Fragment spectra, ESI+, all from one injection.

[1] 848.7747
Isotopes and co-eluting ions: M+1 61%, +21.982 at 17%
575.5061 [999](C37H67O4+) 549.4893 [646] 577.5210 [625] 551.5030 [218] 81.0707 [217](C6H9+) 95.0864 [208](C7H11+) 184.0743 [125] 603.5379 [112](C39H71O4+) 109.1020 [96](C8H13+) 110.9174 [93] 83.0864 [82](C6H11+) 121.1017 [68](C9H13+) 488.4023 [67] 684.3700 [65] 221.2627 [61] 486.4952 [61] 150.1372 [56]
ID: triacylglycerol; TG 50:2; C53H98O6; [M+NH4]+. RT 5.6 min. Energy setting: 25.

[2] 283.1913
265.1813 [999](C16H25O3+) 247.1700 [974] 265.2173 [705] 89.0605 [683] 81.0708 [611](C6H9+) 109.1021 [597](C8H13+) 95.0865 [532](C7H11+) 135.1177 [487](C10H15+) 133.0870 [465] 121.1019 [420](C9H13+) 266.2568 [344] 237.1868 [342](C15H25O2+) 97.1023 [327](C7H13+) 219.1752 [317](C15H23O+) 151.1126 [270](C10H15O+) 93.0707 [269](C7H9+) 201.1653 [266](C15H21+) 123.1179 [265](C9H15+)
ID: The ion is C16H27O4+. Confidence 0.99. RT 5.7 min. Energy setting: 25.

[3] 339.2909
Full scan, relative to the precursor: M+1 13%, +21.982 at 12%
339.2920 [999](precursor) 279.2338 [779](C18H31O2+) 95.0862 [441](C7H11+) 135.1176 [383](C10H15+) 109.1021 [339](C8H13+) 83.0864 [293](C6H11+) 81.0709 [284](C6H9+) 233.2278 [209](C17H29+) 270.9182 [168] 321.2818 [162](C21H37O2+) 302.1713 [146] 261.2222 [146] 164.9214 [144] 280.8078 [136] 148.1508 [135]
ID: The ion is C21H39O3+. Confidence 0.95. RT 5.7 min. Energy setting: 25.

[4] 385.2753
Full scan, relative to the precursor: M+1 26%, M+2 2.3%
385.2749 [999](precursor) 91.0553 [322](C7H7+) 93.0709 [316](C7H9+) 79.0550 [295](C6H7+) 81.0709 [262](C6H9+) 119.0866 [247](C9H11+) 95.0864 [196](C7H11+) 105.0709 [191](C8H9+) 131.0864 [187](C10H11+) 107.0864 [174](C8H11+) 133.1017 [159](C10H13+) 117.0706 [129](C9H9+) 121.1017 [119](C9H13+) 159.1179 [98](C12H15+) 143.0861 [98](C11H11+) 145.1017 [96](C11H13+) 109.1022 [81](C8H13+) 95.0502 [76](C6H7O+)
ID: The ion is C25H37O3+. Confidence 1.00. RT 5.9 min. Energy setting: 25.

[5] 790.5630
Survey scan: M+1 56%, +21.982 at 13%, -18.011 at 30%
184.0741 [999](C5H15NO4P+) 86.0974 [52](C5H12N+) 756.5557 [41]
ID: Ion C42H81NO10P+, likely [M+H]+ of C42H80NO10P; structure open. Likely class: Glycerophospholipids. Confidence 0.92. RT 6.0 min. Energy setting: 25.

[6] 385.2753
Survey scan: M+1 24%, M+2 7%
385.2788 [999](precursor) 81.0706 [543](C6H9+) 91.0551 [433](C7H7+) 95.0862 [407](C7H11+) 93.0708 [398](C7H9+) 79.0551 [334](C6H7+) 119.0859 [320](C9H11+) 109.1014 [317](C8H13+) 133.1015 [268](C10H13+) 121.1016 [254](C9H13+) 90.9770 [240] 97.1015 [221](C7H13+) 180.8955 [186] 343.2486 [185] 159.1168 [181] 107.0870 [179](C8H11+) 105.0704 [175](C8H9+) 145.1014 [171]
ID: The ion is C25H37O3+. Confidence 0.96. RT 6.4 min. Energy setting: 25.

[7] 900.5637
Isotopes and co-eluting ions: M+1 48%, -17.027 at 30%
623.5059 [999](C34H72O7P+) 601.5211 [615] 337.2750 [382] 603.5372 [248] 95.0862 [147](C7H11+) 81.0706 [147](C6H9+) 602.5226 [135] 109.1018 [121](C8H13+) 600.5070 [105] 135.1173 [99](C10H15+) 577.5216 [90] 121.1018 [88](C9H13+) 578.5230 [83] 93.0708 [70](C7H9+) 123.1179 [70](C9H15+) 107.0865 [63](C8H11+) 203.1805 [63](C15H23+) 137.1330 [60](C10H17+)
ID: Level 3: PI 38:6 | C47H79O13P | [M+NH4]+. RT 7.1 min. Energy setting: 25.

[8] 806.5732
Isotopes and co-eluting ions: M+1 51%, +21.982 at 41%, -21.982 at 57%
184.0740 [999](C5H15NO4P+) 806.5728 [106](precursor) 86.0973 [30]
ID: [M+H]+ of PC 38:6, C46H80NO8P. Confidence 0.96. RT 7.1 min. Energy setting: 25.

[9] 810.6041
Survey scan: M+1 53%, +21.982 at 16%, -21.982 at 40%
184.0742 [999](C5H15NO4P+) 669.4866 [58] 719.9318 [40] 504.4850 [40] 446.9074 [36] 739.9474 [35] 212.7913 [34] 154.0995 [34]
ID: [M+H]+ of PC 38:4, C46H84NO8P (rule-based lipid annotation). Sum composition; the individual chains are not resolved. RT 7.1 min. Energy setting: 25.

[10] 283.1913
247.1705 [999](C16H23O2+) 265.1809 [957] 89.0603 [721] 265.2168 [703] 95.0866 [643](C7H11+) 109.1021 [615](C8H13+) 81.0708 [598](C6H9+) 121.1020 [514](C9H13+) 283.1927 [372](precursor) 123.1175 [369](C9H15+) 133.0865 [363] 135.1178 [338](C10H15+) 93.0708 [329](C7H9+) 107.0866 [316](C8H11+) 149.1331 [309](C11H17+) 248.2470 [287] 219.1761 [270](C15H23O+) 163.1135 [268](C11H15O+)
ID: The ion is C16H27O4+. Confidence 1.00. RT 7.2 min. Energy setting: 25.

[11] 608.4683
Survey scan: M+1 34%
184.0741 [999](C5H15NO4P+) 104.1078 [810](C5H14NO+) 608.4675 [679](precursor) 590.4559 [165] 86.0971 [53](C5H12N+)
ID: lysophosphatidylcholine; LPC 24:0; C32H66NO7P; [M+H]+. RT 7.3 min. Energy setting: 25.

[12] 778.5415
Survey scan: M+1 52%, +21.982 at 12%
184.0741 [999](C5H15NO4P+) 778.5403 [57](precursor) 86.0974 [51](C5H12N+)
ID: Ion C44H77NO8P+, likely [M+H]+ of C44H76NO8P; structure open. Likely class: Glycerophospholipids. Confidence 0.97. RT 7.5 min. Energy setting: 25.

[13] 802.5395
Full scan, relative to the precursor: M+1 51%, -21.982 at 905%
619.4721 [999](C32H69NaO7P+) 146.9824 [545](C2H5NaO4P+) 802.5382 [495](precursor) 743.4646 [474] 86.0974 [198](C5H12N+) 597.4916 [188] 184.0739 [173](C10H11NNaO+) 465.2400 [39]
ID: Ion C44H78NNaO8P+, likely [M+Na]+ of C44H78NO8P; structure open. Confidence 0.97. RT 7.5 min. Energy setting: 25.

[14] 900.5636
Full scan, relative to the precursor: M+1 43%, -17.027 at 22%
623.5064 [999] 601.5220 [597](C39H69O4+) 603.5372 [264] 95.0865 [201](C7H11+) 81.0709 [157](C6H9+) 109.1021 [111](C8H13+) 602.5243 [102] 577.5178 [91] 83.0863 [86](C6H11+) 123.1177 [80](C9H15+) 121.1021 [76](C9H13+) 313.2743 [75] 93.0707 [70](C7H9+) 600.5071 [69] 135.1177 [64](C10H15+) 91.0549 [61](C7H7+) 627.5409 [61](C41H71O4+) 578.5258 [59]
ID: Fragments are those of a phosphatidylinositol. Mass fits PI 38:6, C47H79O13P, as [M+NH4]+. RT 7.6 min. Energy setting: 25.

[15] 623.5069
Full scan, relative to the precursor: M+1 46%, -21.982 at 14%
623.5067 [999](precursor) 95.0864 [202](C7H11+) 91.0552 [166](C7H7+) 81.0708 [162](C6H9+) 131.0863 [131](C10H11+) 93.0705 [110](C7H9+) 79.0551 [107](C6H7+) 83.0864 [106](C6H11+) 119.0864 [98](C9H11+) 85.1019 [90](C6H13+) 117.0707 [85](C9H9+) 105.0706 [85](C8H9+) 109.1020 [81](C8H13+) 239.2383 [65](C16H31O+) 145.1017 [61](C11H13+) 107.0863 [59](C8H11+) 313.2754 [59](C19H37O3+) 159.1174 [58](C12H15+)
ID: Ion C41H67O4+, likely [M+H-H2O]+ of C41H68O5; structure open. Likely class: Glycerolipids. Confidence 0.92. RT 7.6 min. Energy setting: 25.

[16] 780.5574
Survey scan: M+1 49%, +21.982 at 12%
184.0741 [999](C5H15NO4P+) 780.5565 [49](precursor) 86.0974 [44](C5H12N+)
ID: Ion C44H79NO8P+, likely [M+H]+ of C44H78NO8P; structure open. Likely class: Glycerophospholipids. Confidence 1.00. RT 7.6 min. Energy setting: 25.

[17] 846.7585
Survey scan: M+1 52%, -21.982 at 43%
575.5052 [999] 573.4898 [644] 549.4898 [627] 547.4736 [319] 95.0864 [152](C7H11+) 601.5205 [117] 81.0707 [116](C6H9+) 109.1020 [80](C8H13+) 83.0866 [76](C6H11+) 123.1176 [76](C9H15+) 121.1019 [73](C9H13+) 135.1176 [67](C10H15+) 263.2374 [60] 237.2218 [56] 97.1019 [48](C7H13+) 577.5198 [45] 137.1328 [35] 313.2744 [34]
ID: Lipid: TG 50:3 (C53H96O6, [M+NH4]+). RT 7.6 min. Energy setting: 25.

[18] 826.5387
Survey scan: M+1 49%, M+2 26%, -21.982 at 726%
643.4723 [999](C34H69NaO7P+) 767.4649 [422] 826.5375 [310](precursor) 146.9823 [260](C2H5NaO4P+) 86.0973 [155](C5H12N+) 621.4900 [112] 552.5085 [93] 184.0742 [85] 551.5071 [40]
ID: Ion C46H78NNaO8P+, likely [M+Na]+ of C46H78NO8P; structure open. Likely class: Glycerophospholipids. Confidence 0.96. RT 7.6 min. Energy setting: 25.

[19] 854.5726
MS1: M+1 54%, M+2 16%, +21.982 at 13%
184.0740 [999](C5H15NO4P+) 86.0973 [52](C5H12N+) 854.5718 [40](precursor)
ID: [M+H]+ of PC 42:10, C50H80NO8P. Confidence 0.98. RT 7.6 min. Energy setting: 25.

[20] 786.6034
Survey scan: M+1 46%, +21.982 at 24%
184.0741 [999](C5H15NO4P+) 645.4869 [180] 734.8683 [68] 197.2115 [62] 236.9554 [60] 144.8920 [59] 701.8821 [58] 634.9865 [57] 449.5055 [55] 114.0709 [52]
ID: Lipid: PC 36:2 (C44H84NO8P, [M+H]+). RT 7.6 min. Energy setting: 25.

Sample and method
Species: Mus musculus
Instrument: Thermo Q Exactive Plus Orbitrap
Sample: treatment: normal diet; time: 16 weeks; method: positive mode, reversed phase C18; genotype: wild type; material: liver; chromatography: Reversed phase; ACQUITY UPLC CSH C18 (100 x 2.1mm,1.7um)
Dataset: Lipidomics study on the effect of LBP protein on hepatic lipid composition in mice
